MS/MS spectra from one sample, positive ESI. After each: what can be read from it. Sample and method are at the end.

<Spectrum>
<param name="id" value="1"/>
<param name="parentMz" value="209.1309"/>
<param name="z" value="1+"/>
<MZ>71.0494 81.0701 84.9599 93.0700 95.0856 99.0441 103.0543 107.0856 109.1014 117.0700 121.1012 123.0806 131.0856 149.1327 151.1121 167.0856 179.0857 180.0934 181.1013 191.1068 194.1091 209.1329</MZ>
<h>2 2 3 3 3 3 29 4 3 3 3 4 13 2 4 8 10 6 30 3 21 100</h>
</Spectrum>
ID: The ion is C16H17+. Retention 5.0 min.
Assigned peaks: 209.1329: precursor; 194.1091: C15H14+•; 181.1013: C14H13+ (loss of C2H4); 180.0934: C14H12+•; 179.0857: C14H11+ (loss of C2H6); 167.0856: C13H11+ (loss of C3H6); 131.0856: C10H11+ (loss of C6H6); 117.0700: C9H9+ (loss of C7H8); 109.1014: C8H13+; 107.0856: C8H11+; 103.0543: C8H7+; 95.0856: C7H11+; 93.0700: C7H9+; 81.0701: C6H9+

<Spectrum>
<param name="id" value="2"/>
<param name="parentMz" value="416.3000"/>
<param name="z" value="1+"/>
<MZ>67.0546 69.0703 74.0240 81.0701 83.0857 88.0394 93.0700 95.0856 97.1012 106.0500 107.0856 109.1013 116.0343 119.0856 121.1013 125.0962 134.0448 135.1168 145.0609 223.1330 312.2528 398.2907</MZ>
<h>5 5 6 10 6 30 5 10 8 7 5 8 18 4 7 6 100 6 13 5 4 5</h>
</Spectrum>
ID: Likely formula C22H41NO6 ([M+H]+, ion C22H42NO6+). Likely class: Carboxylic acids and derivatives. Retention 5.1 min.
Ranked candidates for C22H41NO6 [M+H]+: 2-(12-hydroxyoctadecanoylamino)butanedioic acid, CCCCCCC(O)CCCCCCCCCCC(=O)NC(CC(=O)O)C(=O)O (46%); 3-hydroxyoctadecanoyl aspartic acid, CCCCCCCCCCCCCCCC(O)CC(=O)NC(CC(=O)O)C(=O)O (in silico) (3%); something else (51%)
Assigned peaks: 398.2907: C22H40NO5+ (loss of H2O); 223.1330: C13H19O3+; 135.1168: C10H15+; 134.0448: C4H8NO4+; 119.0856: C9H11+; 116.0343: C4H6NO3+; 109.1013: C8H13+; 107.0856: C8H11+; 106.0500: C3H8NO3+; 97.1012: C7H13+; 95.0856: C7H11+; 93.0700: C7H9+; 88.0394: C3H6NO2+; 83.0857: C6H11+; 81.0701: C6H9+; 74.0240: C2H4NO2+; 69.0703: C5H9+; 67.0546: C5H7+

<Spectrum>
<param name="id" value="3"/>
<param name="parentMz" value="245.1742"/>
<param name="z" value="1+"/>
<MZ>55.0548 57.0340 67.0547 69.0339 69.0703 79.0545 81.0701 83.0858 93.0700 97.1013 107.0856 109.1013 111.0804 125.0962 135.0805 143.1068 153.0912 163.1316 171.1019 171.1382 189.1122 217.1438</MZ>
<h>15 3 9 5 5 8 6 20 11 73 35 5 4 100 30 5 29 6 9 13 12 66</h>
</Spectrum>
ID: Putatively Diethyl azelate (C13H24O4, [M+H]+): CCOC(=O)CCCCCCCC(=O)OCC. Retention 5.1 min.
Assigned peaks: 217.1438: C11H21O4+ (loss of C2H4); 171.1382: C10H19O2+ from *CCCCCCCC(=O)OCC; 171.1019: C9H15O3+ (loss of C4H10O); 143.1068: C8H15O2+ from *CCCCCC(=O)OCC; 111.0804: C7H11O+; 109.1013: C8H13+; 107.0856: C8H11+; 97.1013: C7H13+; 93.0700: C7H9+; 83.0858: C6H11+; 81.0701: C6H9+

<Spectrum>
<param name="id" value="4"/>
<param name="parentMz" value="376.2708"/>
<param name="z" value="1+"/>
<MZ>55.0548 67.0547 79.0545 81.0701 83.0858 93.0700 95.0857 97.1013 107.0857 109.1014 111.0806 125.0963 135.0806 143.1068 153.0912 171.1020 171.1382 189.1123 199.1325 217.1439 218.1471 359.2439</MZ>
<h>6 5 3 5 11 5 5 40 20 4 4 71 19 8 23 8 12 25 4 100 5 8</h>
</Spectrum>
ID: Likely formula C19H34O6 ([M+NH4]+, ion C19H38NO6+). Retention 5.1 min.
Ranked candidates for C19H34O6 [M+NH4]+: CCOC(=O)CCCCCCCC(=O)OCCCCCCCC(=O)O (in silico) (17%); CCOC(=O)CCCCCCCOC(=O)CCCCCCCC(=O)O (in silico) (3%); something else (80%)
Assigned peaks: 359.2439: C19H35O6+ (loss of NH3); 217.1439: C11H21O4+; 189.1123: C9H17O4+; 171.1382: C10H19O2+; 171.1020: C9H15O3+; 153.0912: C9H13O2+; 143.1068: C8H15O2+; 109.1014: C8H13+; 107.0857: C8H11+; 97.1013: C7H13+; 95.0857: C7H11+; 93.0700: C7H9+; 83.0858: C6H11+; 81.0701: C6H9+; 67.0547: C5H7+; 55.0548: C4H7+

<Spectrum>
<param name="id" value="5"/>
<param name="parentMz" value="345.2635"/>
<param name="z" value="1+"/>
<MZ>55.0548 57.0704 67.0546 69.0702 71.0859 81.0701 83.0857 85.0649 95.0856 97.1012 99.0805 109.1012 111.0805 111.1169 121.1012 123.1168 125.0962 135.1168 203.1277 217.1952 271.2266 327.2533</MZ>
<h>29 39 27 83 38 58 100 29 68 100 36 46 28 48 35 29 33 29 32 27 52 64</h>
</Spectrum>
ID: Likely formula C19H36O5 ([M+H]+, ion C19H37O5+). Retention 5.0 min.
Assigned peaks: 327.2533: C19H35O4+ (loss of H2O); 271.2266: C16H31O3+ (loss of C3H6O2); 217.1952: C16H25+; 203.1277: C10H19O4+; 135.1168: C10H15+; 123.1168: C9H15+; 111.1169: C8H15+; 111.0805: C7H11O+; 109.1012: C8H13+; 99.0805: C6H11O+; 97.1012: C7H13+; 95.0856: C7H11+; 85.0649: C5H9O+; 83.0857: C6H11+; 81.0701: C6H9+; 71.0859: C5H11+; 69.0702: C5H9+; 67.0546: C5H7+; 57.0704: C4H9+; 55.0548: C4H7+

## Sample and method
Source: Homo sapiens
Acquired on: Q Exactive
Sample metadata: clinical group: healthy; method: C18 positive ESI, Q Exactive; material: feces; extract: ethanol-water (9:1)
Title: Amerindians UrbanizationGradient
